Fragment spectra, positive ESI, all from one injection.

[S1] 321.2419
LARGE (>15%)	165.1275 [C11H17O+], 289.2156 [C19H29O2+], 321.2421 [C20H33O3+ (precursor)]
SMALL (<15%)	71.0858 [C5H11+], 81.0701 [C6H9+], 95.0855 [C7H11+], 99.0804 [C6H11O+], 109.0647 [C7H9O+], 177.1275 [C12H17O+], 261.2208 [C18H29O+]
Call: The ion is C20H33O3+. Retention time: 4.9 min.
Ranked candidates: methyl (E)-9-(3-methyl-5-pentylfuran-2-yl)non-8-enoate, CCCCCc1cc(C)c(C=CCCCCCCC(=O)OC)o1 as [M+H]+ 27%; methyl 9-hydroxy-9-(3-methyl-5-pentylfuran-2-yl)nonanoate, CCCCCc1cc(C)c(C(O)CCCCCCCC(=O)OC)o1 as [M+H-H2O]+ 6%; not listed 67%

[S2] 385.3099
LARGE (>15%)	81.0700 [C6H9+], 95.0855 [C7H11+], 109.1012 [C8H13+], 121.1011 [C9H13+], 123.1168 [C9H15+], 135.1168 [C10H15+], 177.1638 [C13H21+], 205.1951 [C15H25+], 367.2998 [C26H39O+], 385.3105 [C26H41O2+ (precursor)]
Call: The ion is C26H41O2+. Retention time: 4.9 min.

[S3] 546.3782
LARGE (>15%)	486.3577 [C30H48NO4+], 546.3789 [C32H52NO6+ (precursor)]
SMALL (<15%)	95.0855 [C7H11+], 109.1012 [C8H13+], 147.1168 [C11H15+], 163.1481 [C12H19+], 186.1124 [C9H16NO3+], 283.2417 [C21H31+], 301.2518 [C21H33O+], 468.3477 [C30H46NO3+]
Call: Ion formula probably C32H52NO6+. Retention time: 4.9 min.

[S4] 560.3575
LARGE (>15%)	95.0855 [C7H11+], 109.1012 [C8H13+], 205.1951 [C15H25+], 232.0967 [C13H14NO3+], 450.3002 [C29H40NO3+], 451.3037, 468.3109 [C29H42NO4+], 482.3259 [C30H44NO4+]
SMALL (<15%)	312.1584 [C19H22NO3+], 393.2789 [C27H37O2+]
Call: C32H50NO7+; most likely C32H49NO7 as [M+H]+. No structure assigned. Likely class: Prenol lipids. Retention time: 4.9 min.

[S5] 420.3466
LARGE (>15%)	95.0855 [C7H11+], 109.1012 [C8H13+], 177.1638 [C13H21+], 205.1951 [C15H25+], 367.2998 [C26H39O+], 385.3103 [C26H41O2+]
SMALL (<15%)	123.1168 [C9H15+], 189.1638 [C14H21+], 245.2262 [C18H29+], 386.3137
Call: C26H46NO3+; most likely C26H42O3 as [M+NH4]+. No structure assigned. Retention time: 4.9 min.
Ranked candidates for C26H42O3 [M+NH4]+: CCC1(C)CCCC2(C)C1CCC1(C)C2CC(O)C2(C)C(O)C(C(C)=O)=CCC12 19%; CC(CCCC(C)(C)O)C1CCC2C(=CC=C3CC(O)CCC3=O)CCCC21C 4%; CC1OC(O)C2C1=CCC1C3(C)CCC4C(C)(C)CCCC4(C)C3CC(O)C21C 3%; not listed 74%

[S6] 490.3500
LARGE (>15%)	95.0855 [C7H11+], 109.1012 [C8H13+], 123.1167 [C9H15+], 177.1638 [C13H21+], 205.1951 [C15H25+], 215.1069 [C14H15O2+], 243.1378 [C16H19O2+], 395.2943 [C27H39O2+], 413.3052 [C27H41O3+], 490.3546 [C29H48NO5+ (precursor)]
Call: C29H48NO5+; most likely C29H44O5 as [M+NH4]+. No structure assigned. Likely class: Prenol lipids. Retention time: 4.9 min.

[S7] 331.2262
LARGE (>15%)	135.0803 [C9H11O+]
SMALL (<15%)	81.0336 [C5H5O+], 93.0698 [C7H9+], 95.0491 [C6H7O+], 107.0855 [C8H11+], 121.0647 [C8H9O+], 133.1011 [C10H13+], 137.0960 [C9H13O+], 145.1011 [C11H13+], 313.2153 [C21H29O2+]
Call: The ion is C21H31O3+. Retention time: 4.9 min.

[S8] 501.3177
LARGE (>15%)	441.2964 [C26H42NaO4+], 501.3168 [C28H46NaO6+ (precursor)]
SMALL (<15%)	81.0702 [C6H9+], 95.0855 [C7H11+], 109.1014 [C8H13+], 186.1124, 205.1945 [C15H25+], 440.3239, 442.2902, 482.3705
Call: C28H46NaO6+; most likely C28H46O6 as [M+Na]+. No structure assigned. Retention time: 4.9 min.

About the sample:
Source given for the study: environmental samples
Mass spectrometer: Q Exactive
Preparation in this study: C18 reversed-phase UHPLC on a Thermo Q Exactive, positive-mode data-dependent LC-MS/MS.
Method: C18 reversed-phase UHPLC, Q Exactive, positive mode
Project: EMP 500 Metabolomics
